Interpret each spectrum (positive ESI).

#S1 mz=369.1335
177.0549 999 C10H9O3+
285.1122 340 C17H17O4+ (loss of C4H4O2)
145.0287 282 C9H5O2+
161.0597 221 C10H9O2+
253.0861 160 C16H13O3+
151.0756 139 C9H11O2+
175.0756 136 C11H11O2+
268.2637 133
178.0583 99
245.0805 83 C14H13O4+
100.0757 80
286.1154 70
89.0598 61
219.0653 56 C12H11O4+
151.0392 52 C8H7O3+
137.0601 48 C8H9O2+
310.2745 47
369.1338 46 C21H21O6+ (precursor)
136.0523 40
225.0913 34 C15H13O2+
117.0338 32 C8H5O+
259.0970 28 C15H15O4+
162.0627 23
221.0598 22 C15H9O2+
213.0552 21 C13H9O3+
254.0897 21
246.0840 20
71.0859 20
217.0860 19
121.1017 19
152.0792 17
203.0708 17 C12H11O3+
109.1017 15
65.9128 15
149.0963 15
203.1813 15
Result: [M+H]+ of curcumin (C21H20O6); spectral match. COc1cc(C=CC(=O)CC(=O)C=Cc2ccc(O)c(OC)c2)ccc1O Alternative with the same formula: COc1cc(C=CC(=O)C=C(O)C=Cc2ccc(O)c(OC)c2)ccc1O. It comes off at 4.7 min.

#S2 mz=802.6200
357.2789 999 C24H37O2+
358.2823 254
339.2683 124 C24H35O+
375.2895 66 C24H39O3+
215.1797 48 C16H23+
321.2578 44 C24H33+
410.3269 41 C24H44NO4+
195.1386 33
221.1535 33
135.1171 30
243.2107 29
175.1485 29
149.1327 28
189.1641 26
247.1694 26
161.1326 25
340.2717 23
203.1798 22
181.1226 20
359.2858 20
229.1954 20
81.0701 18
147.1171 17
261.1851 15
275.2007 15
201.1642 15
121.1013 14
376.2933 14
163.1482 13
235.1692 13
109.1013 12
95.0856 12
167.1068 12
107.0857 11
207.1380 11
119.0858 10
Result: The ion is C48H84NO8+. This ion alone may not settle the call. It comes off at 5.0 min.

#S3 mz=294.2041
294.2043 999 C15H29NNaO3+ (precursor)
137.0601 503 C8H9O2+
171.1380 459 C10H19O2+
90.9766 350
121.1015 255 C9H13+
277.2161 236
107.0857 185 C8H11+
135.1171 169 C10H15+
67.0546 162 C5H7+
69.0702 132 C5H9+
133.1017 129 C10H13+
83.0855 128 C6H11+
277.1803 122
123.0808 121 C8H11O+
95.0856 118 C7H11+
93.0700 109 C7H9+
158.9640 107
109.1012 100 C8H13+
147.1172 90 C11H15+
111.0443 75 C6H7O2+
81.0701 75 C6H9+
151.1116 72 C10H15O+
105.0699 70 C8H9+
172.1416 70
168.1213 69
57.0703 69 C4H9+
109.0651 69 C7H9O+
91.0544 68 C7H7+
286.9903 67
119.0854 66 C9H11+
79.0545 63 C6H7+
55.0547 63 C4H7+
102.1118 62
117.0936 60
152.1725 60
145.9999 59
Result: C15H29NNaO3+; most likely C15H29NO3 as [M+Na]+. No structure assigned. This ion alone may not settle the call. It comes off at 4.4 min.

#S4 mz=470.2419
143.1070 999 C8H15O2+
97.1013 340 C7H13+
125.0964 301 C8H13O+
83.0857 185 C6H11+
71.0859 112 C5H11+
55.0548 75 C4H7+
57.0705 74 C4H9+
69.0703 72 C5H9+
144.1105 59
457.3545 48
381.3350 46
108.9185 46
408.2086 40
256.0423 40
368.4091 39
248.1414 38
Result: C20H40NO9S+; most likely C20H36O9S as [M+NH4]+. No structure assigned. It comes off at 4.9 min.

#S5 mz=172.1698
100.1122 999 C6H14N+ (loss of C4H8O)
172.1698 960 C10H22NO+ (precursor)
142.1468 334
128.1438 268 C8H18N+ (loss of C2H4O)
88.0758 192 C4H10NO+ (loss of C6H12)
150.0143 167
89.0711 151
113.1075 140
122.0195 114
109.1014 108 C8H13+ (loss of C2H9NO)
72.0447 96 C3H6NO+
143.1500 95
102.0914 86 C5H12NO+ (loss of C5H10)
83.0856 83 C6H11+ (loss of C4H11NO)
72.0811 82 C4H10N+
86.0965 80 C5H12N+ (loss of C5H10O)
148.9773 78
67.0546 74 C5H7+
130.9668 67
132.0038 59
57.0704 58 C4H9+
74.0603 55 C3H8NO+ (loss of C7H14)
101.1155 54
95.0856 43 C7H11+ (loss of C3H11NO)
69.0702 43 C5H9+
116.1073 41 C6H14NO+ (loss of C4H8)
126.0916 39
154.0865 32
55.0548 31
86.0602 29
89.9400 29
104.0088 29
71.0494 29
99.0033 24
84.0444 23
60.0448 22
Result: C10H22NO+; most likely C10H21NO as [M+H]+. No structure assigned. It comes off at 4.5 min.
Structure candidates for C10H21NO [M+H]+, most likely first: N,N-Dimethyloctanamide, CCCCCCCC(=O)N(C)C: 0.08; N-pentylpentanamide, CCCCCNC(=O)CCCC: 0.05; Decanamide, CCCCCCCCCC(N)=O: 0.05; something else: 0.82

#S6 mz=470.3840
381.3153 999 C27H41O+ (loss of H11NO4)
399.3258 675 C27H43O2+ (loss of H9NO3)
382.3186 355
109.1013 351 C8H13+
400.3289 332
417.3365 316 C27H45O3+ (loss of 2 H2O + NH3)
145.1015 267 C11H13+
253.1950 221 C19H25+
159.1168 191 C12H15+
127.1121 190 C8H15O+
255.2110 151 C19H27+
81.0700 146 C6H9+
363.3045 145
161.1324 132 C12H17+
95.0856 126 C7H11+
107.0856 115 C8H11+
69.0703 113 C5H9+
121.1014 105 C9H13+
213.1642 103 C16H21+
227.1794 98 C17H23+
418.3401 97
119.0858 96 C9H11+
199.1487 95 C15H19+
147.1173 91 C11H15+
173.1329 89 C13H17+
273.2213 82
133.1013 79 C10H13+
135.1173 76 C10H15+
123.1171 76 C9H15+
201.1643 72 C15H21+
59.0497 69 C3H7O+
281.2263 64
105.0700 61 C8H9+
83.0857 60 C6H11+
364.3080 55
241.1951 54 C18H25+
Result: C27H52NO5+; most likely C27H48O5 as [M+NH4]+. No structure assigned. Likely class: Steroids and steroid derivatives. It comes off at 4.3 min.
Structure candidates for C27H48O5 [M+NH4]+, most likely first: 5beta-Bufol, CC(CCCC(C)(O)CO)C1CCC2C3C(O)CC4CC(O)CCC4(C)C3CC(O)C12C: 0.14; 5b-Cholestane-3a,7a,12a,24,25-pentol, CC(CCC(O)C(C)(C)O)C1CCC2C3C(O)CC4CC(O)CCC4(C)C3CC(O)C12C: 0.08; 5b-Cholestane-3a,7a,12a,23R,25-pentol, CC(CC(O)CC(C)(C)O)C1CCC2C3C(O)CC4CC(O)CCC4(C)C3CC(O)C12C: 0.05; 5beta-cholestane-3alpha,7alpha,12alpha,24,26-pentol, CC(CO)C(O)CCC(C)C1CCC2C3C(O)CC4CC(O)CCC4(C)C3CC(O)C12C: 0.04; something else: 0.69

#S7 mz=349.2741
331.2632 999 C22H35O2+ (loss of H2O)
303.2684 412 C21H35O+ (loss of CH2O2)
332.2669 270
107.0856 151 C8H11+
95.0856 146 C7H11+
81.0701 130 C6H9+
121.1014 126 C9H13+
304.2717 116
161.1326 109 C12H17+
90.9768 107
119.0859 101 C9H11+
133.1016 87 C10H13+
91.8887 79
191.1431 77 C13H19O+
135.1172 74 C10H15+
69.0703 70 C5H9+
175.1481 68 C13H19+
123.0806 60 C8H11O+
349.2719 51 C22H37O3+ (precursor)
145.1014 51 C11H13+
147.1171 50 C11H15+
109.1013 50 C8H13+
165.1279 50 C11H17O+
55.0548 47 C4H7+
93.0699 47 C7H9+
83.0857 46 C6H11+
179.1437 42 C12H19O+
67.0546 41 C5H7+
82.9451 38
333.0770 37
135.0809 37
210.0146 36
233.9797 36
162.9765 35
273.0880 35
137.0966 34
Result: The ion is C22H37O3+. It comes off at 5.1 min.

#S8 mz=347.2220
165.0912 999 C10H13O2+
203.1071 568 C13H15O2+
329.2124 306 C21H29O3+ (loss of H2O)
80.9482 301
90.9769 238
93.0701 204 C7H9+
95.0858 179 C7H11+
347.2216 160 C21H31O4+ (precursor)
295.2269 145
205.1226 123 C13H17O2+
166.0948 119
177.0912 117 C11H13O2+
217.1228 112 C14H17O2+
83.0858 110 C6H11+
81.0702 107 C6H9+
159.1171 101 C12H15+
107.0857 89 C8H11+
135.1173 87 C10H15+
177.1275 86 C12H17O+
137.0970 82 C9H13O+
191.0195 80
121.1015 80 C9H13+
131.0862 79 C10H11+
330.2154 78
290.9208 78
311.2001 78 C21H27O2+ (loss of 2 H2O)
204.1109 77
249.1849 74 C16H25O2+ (loss of C5H6O2)
130.9582 73
163.1112 73 C11H15O+
55.0548 72 C4H7+
153.0918 72 C9H13O2+
82.9452 72
221.0419 69
191.1073 68 C12H15O2+
147.1184 68
Result: C21H31O4+; most likely C21H30O4 as [M+H]+. No structure assigned. It comes off at 4.7 min.
Structure candidates for C21H30O4 [M+H]+, most likely first: Cc1c(C)c2c(c(C)c1O)C=CC(C)(CCCC(C)CCC(=O)O)O2 (in silico): 0.13; CCOC(=O)C(C)=CCCC1(C)CCc2c(C)c(O)c(C)c(C)c2O1: 0.03; something else: 0.84

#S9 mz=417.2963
145.0611 999 C5H9N2O3+
106.0501 519 C3H8NO3+
312.2536 397 C18H34NO3+
399.2851 305 C21H39N2O5+ (loss of H2O)
237.2215 236 C16H29O+
266.2480 182 C17H32NO+
284.2589 119 C17H34NO2+
60.0448 118 C2H6NO+
381.2745 114 C21H37N2O4+ (loss of 2 H2O)
90.9767 98
313.2571 78
163.0716 71 C5H11N2O4+
116.0345 69 C4H6NO3+
400.2896 63
57.0704 60 C4H9+
119.0858 51 C9H11+
187.0719 50 C7H11N2O4+
129.0549 48 C6H9O3+
91.8880 48
121.1016 47 C9H13+
83.0857 42 C6H11+
135.1171 42 C10H15+
146.0646 41
69.0702 40
120.0894 38
382.2773 37
149.0963 35
97.1014 33
107.0860 33
109.1012 29
71.0858 28
81.0702 28
97.0648 27
134.9515 27
245.0932 26
221.9573 26
Result: C21H41N2O6+; most likely C21H40N2O6 as [M+H]+. No structure assigned. Likely class: Carboxylic acids and derivatives. It comes off at 5.2 min.
Structure candidates for C21H40N2O6 [M+H]+, most likely first: CCCCCCCCCCCCCC(O)CC(=O)NCC(=O)NC(CO)C(=O)O (in silico): 0.15; CC(C)CCCCCCCCCCC(O)CC(=O)NCC(=O)NC(CO)C(=O)O (in silico): 0.06; something else: 0.79

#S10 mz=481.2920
207.0919 999 C14H11N2+
235.0977 964 C14H11N4+
291.1491 919 C19H19N2O+
306.1712 361 C18H20N5+
292.1526 211
190.0654 184 C14H8N+
180.0809 180 C13H10N+
236.1014 153
208.0954 149
362.2226 141 C23H28N3O+
210.0915 114 C14H12NO+
194.0968 108 C14H12N+
206.0841 88
352.1768 82 C19H22N5O2+
307.1747 77
418.2235 60 C24H28N5O2+ (loss of C2H9NO)
208.0760 47 C14H10NO+
363.2260 41
178.0779 40
209.1075 36
153.0699 31
181.0843 30
192.0684 24
191.0689 22
408.2281 21
419.2270 20
211.0950 20
84.0808 17
353.1802 17
195.1003 17
179.0868 16
98.0600 16
293.1537 12
205.0764 11
167.0732 10
140.0497 10
Result: C26H37N6O3+; most likely C26H33N5O3 as [M+NH4]+. No structure assigned. It comes off at 4.5 min.
Structure candidates for C26H33N5O3 [M+NH4]+, most likely first: CCCCC(=O)N(Cc1ccc(-c2ccccc2-c2nn[nH]n2)cc1)C(C(=O)OCC)C(C)C: 0.48; CCCCC(=O)N(Cc1ccc(-c2ccccc2-c2nn[nH]n2)cc1)C(CCC)C(=O)OCC: 0.03; something else: 0.49

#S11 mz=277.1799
137.0602 999 C8H9O2+
80.9480 458
149.0236 308 C8H5O3+
81.0700 278 C6H9+
95.0856 200 C7H11+
111.0443 200 C6H7O2+
90.9768 136
67.0546 109 C5H7+
121.1014 97 C9H13+
138.0635 93
109.0650 89 C7H9O+
147.1173 84 C11H15+
109.1013 82 C8H13+
93.0699 82 C7H9+
123.1171 80 C9H15+
107.0856 77 C8H11+
69.0702 75 C5H9+
135.1171 72 C10H15+
157.0499 71
97.0649 70 C6H9O+
277.1795 69 C17H25O3+ (precursor)
64.9778 68
91.8888 65
161.0961 56 C11H13O+
105.0702 54 C8H9+
79.0543 54 C6H7+
115.0757 50 C6H11O2+
149.0966 49 C10H13O+
55.0548 47 C4H7+
213.9232 47
133.1015 46 C10H13+
153.1281 45 C10H17O+
123.0807 43 C8H11O+
231.1740 38
231.0254 38
215.0721 37
Result: The ion is C17H25O3+. It comes off at 5.2 min.
Structure candidates for C17H24O3 [M+H]+, most likely first: shogaol, CCCCCC=CC(=O)CCc1ccc(O)c(OC)c1: 0.16; something else: 0.84

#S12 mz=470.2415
125.0964 999 C8H13O+
143.1069 995 C8H15O2+
97.1013 621 C7H13+
83.0857 162 C6H11+
55.0547 126 C4H7+
126.0997 97
144.1102 90
107.0857 73 C8H11+
98.1046 57
71.0858 50 C5H11+
69.0338 48 C4H5O+
57.0704 45 C4H9+
81.0701 45 C6H9+
69.0702 25
67.0546 24
198.9910 23
85.0650 19
79.0545 18
109.1013 16
114.0915 16
89.0598 11
127.1118 10
Result: C20H40NO9S+; most likely C20H36O9S as [M+NH4]+. No structure assigned. It comes off at 4.5 min.

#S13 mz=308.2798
151.0967 999 C6H15O4+
89.0598 927
90.9767 437
95.0856 231 C7H11+
71.0859 204 C5H11+
57.0704 192 C4H9+
133.0863 176
81.0701 174 C6H9+
85.1013 126 C6H13+
67.0546 122 C5H7+
109.1014 119 C8H13+
90.0631 91
69.0702 81 C5H9+
291.1969 78
107.0855 70 C8H11+
149.1330 69 C11H17+
55.0548 67 C4H7+
239.1086 65
291.2534 62 C16H35O4+ (loss of NH3)
123.0807 61 C8H11O+
189.0282 60
69.0882 58
107.0703 57 C4H11O3+
194.1012 57
98.9841 55
168.9994 54
96.0063 52
71.0292 45
Result: C16H38NO4+; most likely C16H34O4 as [M+NH4]+. No structure assigned. It comes off at 5.4 min.
Structure candidates for C16H34O4 [M+NH4]+, most likely first: 2-[2-(2-decoxyethoxy)ethoxy]ethanol, CCCCCCCCCCOCCOCCOCCO: 0.49; 2-[2-[2-(8-methylnonoxy)ethoxy]ethoxy]ethanol, CC(C)CCCCCCCOCCOCCOCCO: 0.14; 2-[2-[2-(3-methylnonoxy)ethoxy]ethoxy]ethanol, CCCCCCC(C)CCOCCOCCOCCO: 0.06; 2-[2-[2-(7-methylnonoxy)ethoxy]ethoxy]ethanol, CCC(C)CCCCCCOCCOCCOCCO: 0.04; something else: 0.27

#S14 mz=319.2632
81.0700 999 C6H9+
95.0856 880 C7H11+
67.0546 653 C5H7+
113.0601 484 C6H9O2+
109.1014 410 C8H13+
93.0700 355 C7H9+
69.0702 320 C5H9+
79.0545 302 C6H7+
97.0649 285 C6H9O+
121.1015 281 C9H13+
95.0492 263 C6H7O+
133.1016 244 C10H13+
107.0858 241 C8H11+
119.0859 222 C9H11+
123.1172 214 C9H15+
91.0543 213 C7H7+
245.2265 206 C18H29+ (loss of C3H6O2)
135.1172 198 C10H15+
87.0442 178 C4H7O2+
159.1171 177 C12H15+
145.1015 176 C11H13+
301.2522 176 C21H33O+ (loss of H2O)
319.2627 170 C21H35O2+ (precursor)
105.0700 167 C8H9+
175.1484 155 C13H19+
55.0547 144 C4H7+
83.0857 141 C6H11+
81.0337 130 C5H5O+
57.0704 129 C4H9+
161.1329 117 C12H17+
115.0755 114 C6H11O2+
97.1013 106 C7H13+
80.0578 102
131.0857 98 C10H11+
149.1326 97 C11H17+
163.1484 94 C12H19+
Result: The ion is C21H35O2+. It comes off at 5.0 min.

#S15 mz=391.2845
149.0235 999 C8H5O3+
309.2578 860 C23H33+ (loss of CH6O4)
355.2633 606 C24H35O2+ (loss of 2 H2O)
373.2738 294 C24H37O3+ (loss of H2O)
145.1015 290 C11H13+
310.2611 215
337.2528 213 C24H33O+ (loss of 3 H2O)
71.0858 170
356.2667 161
149.1327 129 C11H17+
57.0704 116
167.0341 92 C8H7O4+
374.2771 89
150.0269 84
215.1796 80 C16H23+
201.1642 70 C15H21+
199.1486 70 C15H19+
147.1171 64 C11H15+
213.1642 60 C16H21+
319.2423 57 C24H31+ (loss of H8O4)
338.2558 56
327.2684 53 C23H35O+ (loss of CH2O2 + H2O)
81.0701 50 C6H9+
95.0855 48 C7H11+
245.1534 47 C16H21O2+
107.0857 47 C8H11+
109.1015 47 C8H13+
227.1794 44 C17H23+
146.1046 44
121.1015 42 C9H13+
255.1741 41
159.1169 38 C12H15+
133.1015 38 C10H13+
105.0700 37 C8H9+
161.1327 36 C12H17+
163.1481 32 C12H19+
Result: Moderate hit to 12-Ketolithocholic acid, CC(CCC(=O)O)C1CCC2C3CCC4CC(O)CCC4(C)C3CC(=O)C12C; C24H38O4 as [M+H]+. The formula is firmer than the structure. It comes off at 4.7 min.

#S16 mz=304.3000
304.2999 999 C21H38N+ (precursor)
91.0542 524 C7H7+
212.2377 220 C14H30N+ (loss of C7H8)
58.0656 197 C3H8N+
90.9766 65
213.2408 52
81.0700 51 C6H9+
92.0575 33
123.0809 27
229.1948 23
95.0854 20
107.0857 19
121.1013 19
109.1013 17
207.9574 17
218.9444 16
91.8887 16
149.0961 16
69.0702 16
97.0650 15
147.1169 15
135.1172 15
161.1327 14
78.0574 14
82.8942 14
170.8929 14
230.7396 14
257.1439 14
102.8542 13
56.0309 12
Result: Benzododecinium, CCCCCCCCCCCC[N+](C)(C)Cc1ccccc1 or a close isomer (C21H38N, [M]+). Likely class: Benzene and substituted derivatives. It comes off at 5.0 min.
Structure candidates for C21H38N [M]+, most likely first: Benzododecinium, CCCCCCCCCCCC[N+](C)(C)Cc1ccccc1: 0.92; something else: 0.08

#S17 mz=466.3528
395.2946 999 C27H39O2+ (loss of H9NO3)
413.3045 353 C27H41O3+ (loss of 2 H2O + NH3)
377.2840 298 C27H37O+ (loss of H11NO4)
396.2978 268
313.2167 250
287.2011 243
145.1017 224 C11H13+
431.3160 162 C27H43O4+ (loss of H2O + NH3)
295.2058 132
143.0860 124 C11H11+
109.1014 123 C8H13+
414.3078 106
235.1691 104 C15H23O2+
133.1014 101 C10H13+
269.1899 96
378.2870 94
197.1329 94 C15H17+
159.1172 91 C12H15+
81.0700 89 C6H9+
251.1783 84
169.1014 83 C13H13+
95.0856 82 C7H11+
121.1013 80 C9H13+
97.1010 73 C7H13+
123.0808 65 C8H11O+
83.0856 64 C6H11+
314.2194 59
262.9226 59
277.1952 59
225.1643 59 C17H21+
64.9778 57
183.1169 54 C14H15+
93.0701 53 C7H9+
463.9570 50
161.1320 45 C12H17+
55.0548 43 C4H7+
Result: C27H48NO5+; most likely C27H44O5 as [M+NH4]+. No structure assigned. It comes off at 4.7 min.
Structure candidates for C27H44O5 [M+NH4]+, most likely first: 3alpha,12alpha-Dihydroxy-7-oxo-5beta-cholestan-26-oic acid, CC(CCCC(C)C1CCC2C3C(=O)CC4CC(O)CCC4(C)C3CC(O)C12C)C(=O)O: 0.15; CC1(C)CCC(C(C)(O)C2CCC3(O)C4=CCC5CC(O)C(O)CC5(C)C4CCC23C)O1: 0.04; something else: 0.81

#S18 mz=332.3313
332.3312 999 C23H42N+ (precursor)
91.0542 635 C7H7+
240.2686 317 C16H34N+ (loss of C7H8)
58.0656 221 C3H8N+
128.9538 78
241.2718 70
92.0576 39
119.0856 26 C9H11+
149.0598 16
69.0701 16
97.0647 12
200.8189 11
115.8631 11
269.3286 11
80.9480 11
326.6803 11
273.8817 11
82.9452 11
74.0968 10
68.0466 9
Result: Benzyl-dimethyl-tetradecylammonium, CCCCCCCCCCCCCC[N+](C)(C)Cc1ccccc1 or a close isomer (C23H42N, [M]+). Likely class: Benzene and substituted derivatives. It comes off at 5.4 min.
Structure candidates for C23H42N [M]+, most likely first: Benzyl-dimethyl-tetradecylammonium, CCCCCCCCCCCCCC[N+](C)(C)Cc1ccccc1: 0.96; something else: 0.04
